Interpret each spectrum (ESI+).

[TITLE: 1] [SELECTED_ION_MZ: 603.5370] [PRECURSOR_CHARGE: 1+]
93.070:7 [C7H9+];
95.086:39 [C7H11+];
97.102:25 [C7H13+];
107.086:7 [C8H11+];
109.102:26 [C8H13+];
111.117:15 [C8H15+];
121.102:26 [C9H13+];
123.117:13 [C9H15+];
135.117:27 [C10H15+];
137.133:6 [C10H17+];
149.133:14 [C11H17+];
151.149:6 [C11H19+];
153.128:4 [C10H17O+];
163.149:6 [C12H19+];
165.165:6 [C12H21+];
247.243:15 [C18H31+];
265.254:38 [C18H33O+];
603.537:100 [precursor]
//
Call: C39H71O4+; most likely C39H72O5 as [M+H-H2O]+. No structure assigned. Likely class: Glycerolipids. tR 1537 s.

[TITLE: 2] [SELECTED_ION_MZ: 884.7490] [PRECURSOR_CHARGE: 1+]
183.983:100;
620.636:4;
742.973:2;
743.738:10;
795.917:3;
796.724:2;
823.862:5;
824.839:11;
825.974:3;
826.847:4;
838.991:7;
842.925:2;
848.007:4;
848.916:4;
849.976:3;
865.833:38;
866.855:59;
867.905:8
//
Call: Unknown. tR 1541 s.

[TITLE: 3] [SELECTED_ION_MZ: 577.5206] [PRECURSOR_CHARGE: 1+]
93.070:6 [C7H9+];
95.086:66 [C7H11+];
97.102:35 [C7H13+];
107.086:7 [C8H11+];
109.102:45 [C8H13+];
111.117:15 [C8H15+];
121.102:21 [C9H13+];
123.117:25 [C9H15+];
135.117:20 [C10H15+];
137.133:11 [C10H17+];
149.133:12 [C11H17+];
151.149:9 [C11H19+];
163.149:5 [C12H19+];
165.165:6 [C12H21+];
239.238:17 [C16H31O+];
247.243:9 [C18H31+];
265.254:23 [C18H33O+];
577.522:100 [precursor]
//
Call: The ion is C37H69O4+. Likely class: Glycerolipids. tR 1545 s.

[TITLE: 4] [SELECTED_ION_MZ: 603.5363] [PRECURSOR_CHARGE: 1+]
93.070:6 [C7H9+];
95.086:40 [C7H11+];
97.102:28 [C7H13+];
107.086:8 [C8H11+];
109.102:27 [C8H13+];
111.117:14 [C8H15+];
121.102:26 [C9H13+];
123.117:13 [C9H15+];
135.117:25 [C10H15+];
137.133:6 [C10H17+];
149.133:15 [C11H17+];
151.149:7 [C11H19+];
153.128:4 [C10H17O+];
163.149:6 [C12H19+];
165.165:5 [C12H21+];
247.243:16 [C18H31+];
265.254:40 [C18H33O+];
603.537:100 [precursor]
//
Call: C39H71O4+; most likely C39H72O5 as [M+H-H2O]+. No structure assigned. Likely class: Glycerolipids. tR 1546 s.

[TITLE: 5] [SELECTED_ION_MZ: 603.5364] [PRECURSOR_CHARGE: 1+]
93.070:7 [C7H9+];
95.086:42 [C7H11+];
97.102:27 [C7H13+];
107.086:8 [C8H11+];
109.102:30 [C8H13+];
111.117:17 [C8H15+];
121.102:25 [C9H13+];
123.117:15 [C9H15+];
135.118:23 [C10H15+];
137.133:6 [C10H17+];
149.133:15 [C11H17+];
151.149:8 [C11H19+];
153.128:4 [C10H17O+];
163.149:6 [C12H19+];
165.165:6 [C12H21+];
247.243:14 [C18H31+];
265.254:37 [C18H33O+];
603.537:100 [precursor]
//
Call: C39H71O4+; most likely C39H72O5 as [M+H-H2O]+. No structure assigned. Likely class: Glycerolipids. tR 1567 s.

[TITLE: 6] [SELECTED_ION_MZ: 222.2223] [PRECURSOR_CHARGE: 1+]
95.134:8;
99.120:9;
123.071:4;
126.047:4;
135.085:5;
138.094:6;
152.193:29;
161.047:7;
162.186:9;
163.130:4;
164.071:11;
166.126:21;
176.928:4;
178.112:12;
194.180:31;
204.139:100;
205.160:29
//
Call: No annotation. tR 1569 s.

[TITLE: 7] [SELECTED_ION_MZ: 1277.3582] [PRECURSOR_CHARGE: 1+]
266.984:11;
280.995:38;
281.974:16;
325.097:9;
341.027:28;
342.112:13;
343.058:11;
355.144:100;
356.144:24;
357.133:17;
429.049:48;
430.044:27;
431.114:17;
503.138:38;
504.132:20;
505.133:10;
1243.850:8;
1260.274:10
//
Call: No annotation. tR 1572 s.

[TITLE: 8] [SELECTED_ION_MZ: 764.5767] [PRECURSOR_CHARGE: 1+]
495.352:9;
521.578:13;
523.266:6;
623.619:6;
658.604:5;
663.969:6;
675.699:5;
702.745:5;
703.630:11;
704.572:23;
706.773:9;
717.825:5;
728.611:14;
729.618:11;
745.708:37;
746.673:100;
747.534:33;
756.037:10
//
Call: Unknown. tR 1586 s.

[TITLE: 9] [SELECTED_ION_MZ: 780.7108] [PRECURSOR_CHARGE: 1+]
95.086:82 [C7H11+];
97.102:41 [C7H13+];
108.082:29 [C7H10N+];
109.102:69 [C8H13+];
121.102:36 [C9H13+];
123.117:79 [C9H15+];
133.087:27;
137.133:33 [C10H17+];
184.069:40;
495.442:43 [C31H59O4+];
507.447:89;
509.461:70 [C32H61O4+];
521.461:73;
535.475:100 [C34H63O4+];
537.487:37;
563.508:33 [C36H67O4+];
571.611:23;
762.744:50
//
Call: Level 4: C48H94NO6+. tR 1624 s.

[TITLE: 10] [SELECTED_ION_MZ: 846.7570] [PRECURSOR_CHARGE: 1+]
93.070:4 [C7H9+];
95.086:17 [C7H11+];
97.102:11 [C7H13+];
109.102:12 [C8H13+];
111.117:6 [C8H15+];
121.102:14 [C9H13+];
123.117:9 [C9H15+];
135.117:16 [C10H15+];
137.133:5 [C10H17+];
149.133:9 [C11H17+];
219.212:7 [C16H27+];
237.222:18 [C16H29O+];
265.254:14 [C18H33O+];
311.260:5 [C19H35O3+];
339.291:4 [C21H39O3+];
547.474:70 [C35H63O4+];
575.506:100 [C37H67O4+];
603.536:9 [C39H71O4+]
//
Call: Level 3: TG 50:3 | C53H96O6 | [M+NH4]+. Only the total of carbons and double bonds is known. tR 1637 s.

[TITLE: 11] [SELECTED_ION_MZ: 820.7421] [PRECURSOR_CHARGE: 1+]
95.086:17 [C7H11+];
97.102:9 [C7H13+];
109.102:14 [C8H13+];
121.102:14 [C9H13+];
123.117:8 [C9H15+];
135.117:10 [C10H15+];
219.212:10 [C16H27+];
237.222:16 [C16H29O+];
239.238:9 [C16H31O+];
285.245:7 [C17H33O3+];
311.260:9 [C19H35O3+];
313.276:13 [C19H37O3+];
521.459:21 [C33H61O4+];
523.475:23 [C33H63O4+];
547.475:55 [C35H63O4+];
549.490:100 [C35H65O4+];
575.506:32 [C37H67O4+];
577.521:9 [C37H69O4+]
//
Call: Level 3: TG 48:2 | C51H94O6 | [M+NH4]+. Sum composition; the individual chains are not resolved. tR 1644 s.

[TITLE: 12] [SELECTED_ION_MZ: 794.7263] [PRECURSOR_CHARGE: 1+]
493.562:2;
495.418:9;
521.467:45;
523.476:100 [C33H63O4+];
549.480:47;
551.529:16;
776.643:7;
777.653:4
//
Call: Best ion formula, uncertain: C49H96NO6+. tR 1645 s.

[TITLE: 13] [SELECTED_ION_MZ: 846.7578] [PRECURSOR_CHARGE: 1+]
95.086:31 [C7H11+];
97.102:12 [C7H13+];
109.102:20 [C8H13+];
121.102:24 [C9H13+];
123.117:15 [C9H15+];
135.117:20 [C10H15+];
219.212:14 [C16H27+];
237.223:15 [C16H29O+];
265.254:11 [C18H33O+];
311.259:17 [C19H35O3+];
313.276:13 [C19H37O3+];
339.291:16 [C21H39O3+];
547.474:52 [C35H63O4+];
549.490:71 [C35H65O4+];
573.490:53 [C37H65O4+];
575.506:100 [C37H67O4+];
577.522:17 [C37H69O4+];
601.522:18 [C39H69O4+]
//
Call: Lipid: TG 50:3 (C53H96O6, [M+NH4]+). tR 1645 s.

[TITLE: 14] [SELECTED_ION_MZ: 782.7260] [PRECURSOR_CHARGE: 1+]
95.086:39 [C7H11+];
97.102:10 [C7H13+];
109.102:37 [C8H13+];
111.118:11 [C8H15+];
123.082:6 [C8H11O+];
123.117:26 [C9H15+];
137.133:15 [C10H17+];
184.074:7;
211.206:20 [C14H27O+];
225.224:14;
239.238:14 [C16H31O+];
495.443:13 [C31H59O4+];
509.458:100 [C32H61O4+];
523.473:85 [C33H63O4+];
537.489:88 [C34H65O4+];
551.504:17 [C35H67O4+];
565.522:7 [C36H69O4+];
764.738:12
//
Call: Level 3: TG 45:0 | C48H92O6 | [M+NH4]+. tR 1652 s.

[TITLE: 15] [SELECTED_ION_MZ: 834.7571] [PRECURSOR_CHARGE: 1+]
95.086:50 [C7H11+];
97.102:23 [C7H13+];
109.102:32 [C8H13+];
121.102:29 [C9H13+];
123.117:24 [C9H15+];
135.117:33 [C10H15+];
137.133:19 [C10H17+];
237.222:18 [C16H29O+];
239.238:18 [C16H31O+];
313.275:26 [C19H37O3+];
535.475:50 [C34H63O4+];
537.489:27 [C34H65O4+];
549.491:56 [C35H65O4+];
561.490:87 [C36H65O4+];
563.506:100 [C36H67O4+];
575.506:38 [C37H67O4+];
577.524:19 [C37H69O4+];
589.523:23 [C38H69O4+]
//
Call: triacylglycerol; TG 49:2; C52H96O6; [M+NH4]+. tR 1659 s.

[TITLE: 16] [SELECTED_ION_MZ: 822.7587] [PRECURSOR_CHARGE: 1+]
95.086:12 [C7H11+];
97.102:5 [C7H13+];
109.102:10 [C8H13+];
111.081:4;
111.117:3;
121.102:9 [C9H13+];
123.117:8 [C9H15+];
135.118:7 [C10H15+];
137.133:5 [C10H17+];
219.212:8 [C16H27+];
237.222:9 [C16H29O+];
239.238:14 [C16H31O+];
313.275:20 [C19H37O3+];
521.459:6 [C33H61O4+];
523.475:14 [C33H63O4+];
549.490:100 [C35H65O4+];
551.506:70 [C35H67O4+];
577.522:15 [C37H69O4+]
//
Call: Level 3: TG 48:1 | C51H96O6 | [M+NH4]+. tR 1672 s.

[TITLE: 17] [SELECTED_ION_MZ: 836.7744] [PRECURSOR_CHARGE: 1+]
95.086:27 [C7H11+];
97.102:15 [C7H13+];
109.102:22 [C8H13+];
111.117:9 [C8H15+];
121.102:7 [C9H13+];
123.117:15 [C9H15+];
135.117:7 [C10H15+];
137.133:8 [C10H17+];
151.149:5 [C11H19+];
211.207:6 [C14H27O+];
239.238:12 [C16H31O+];
265.254:12 [C18H33O+];
537.490:97 [C34H65O4+];
549.490:72 [C35H65O4+];
563.506:100 [C36H67O4+];
565.522:44 [C36H69O4+];
577.522:57 [C37H69O4+];
591.537:34 [C38H71O4+]
//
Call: Level 3: TG 49:1 | C52H98O6 | [M+NH4]+. tR 1673 s.

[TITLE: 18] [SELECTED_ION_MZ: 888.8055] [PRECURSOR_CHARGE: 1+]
95.086:17 [C7H11+];
97.102:10 [C7H13+];
109.102:12 [C8H13+];
111.117:6 [C8H15+];
121.102:12 [C9H13+];
123.117:6 [C9H15+];
135.117:14 [C10H15+];
149.133:7 [C11H17+];
247.243:6 [C18H31+];
251.238:8 [C17H31O+];
265.254:18 [C18H33O+];
339.291:7 [C21H39O3+];
575.506:11 [C37H67O4+];
589.522:100 [C38H69O4+];
591.537:5 [C38H71O4+];
601.521:5 [C39H69O4+];
603.537:43 [C39H71O4+];
617.553:12 [C40H73O4+]
//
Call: [M+NH4]+ of TG 53:3, C56H102O6 (rule-based lipid annotation). tR 1677 s.

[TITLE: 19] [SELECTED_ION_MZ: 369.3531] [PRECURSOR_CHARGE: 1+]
95.086:4 [C7H11+];
109.102:6 [C8H13+];
123.117:4 [C9H15+];
135.117:9 [C10H15+];
147.118:11 [C11H15+];
149.133:5 [C11H17+];
161.133:11 [C12H17+];
175.149:5 [C13H19+];
189.165:4 [C14H21+];
203.181:4 [C15H23+];
215.181:5 [C16H23+];
233.228:4 [C17H29+];
243.212:6 [C18H27+];
257.228:4 [C19H29+];
259.243:5 [C19H31+];
273.259:3 [C20H33+ (C7H12 lost)];
287.275:4 [C21H35+ (C6H10 lost)];
369.353:100 [precursor]
//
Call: The ion is C27H45+. Likely class: Steroids and steroid derivatives. tR 1678 s.

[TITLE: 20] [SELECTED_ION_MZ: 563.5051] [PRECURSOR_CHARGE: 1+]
93.070:11 [C7H9+];
95.086:100 [C7H11+];
97.102:80 [C7H13+];
107.086:10 [C8H11+];
109.102:82 [C8H13+];
111.081:8 [C7H11O+];
111.117:51 [C8H15+];
121.102:40 [C9H13+];
123.117:52 [C9H15+];
125.133:16 [C9H17+];
135.117:35 [C10H15+];
137.133:30 [C10H17+];
139.112:9 [C9H15O+];
149.133:18 [C11H17+];
151.149:26 [C11H19+];
225.222:9 [C15H29O+];
233.228:9 [C17H29+];
251.238:8 [C17H31O+]
//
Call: The ion is C36H67O4+. Likely class: Glycerolipids. tR 1683 s.

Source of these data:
Organism or sample type: Homo sapiens
Instrument: LTQ Orbitrap Velos
Time: 24 h
Strain: HEK293T-ACE2
Treatment: mock infection
Material: cells
Title: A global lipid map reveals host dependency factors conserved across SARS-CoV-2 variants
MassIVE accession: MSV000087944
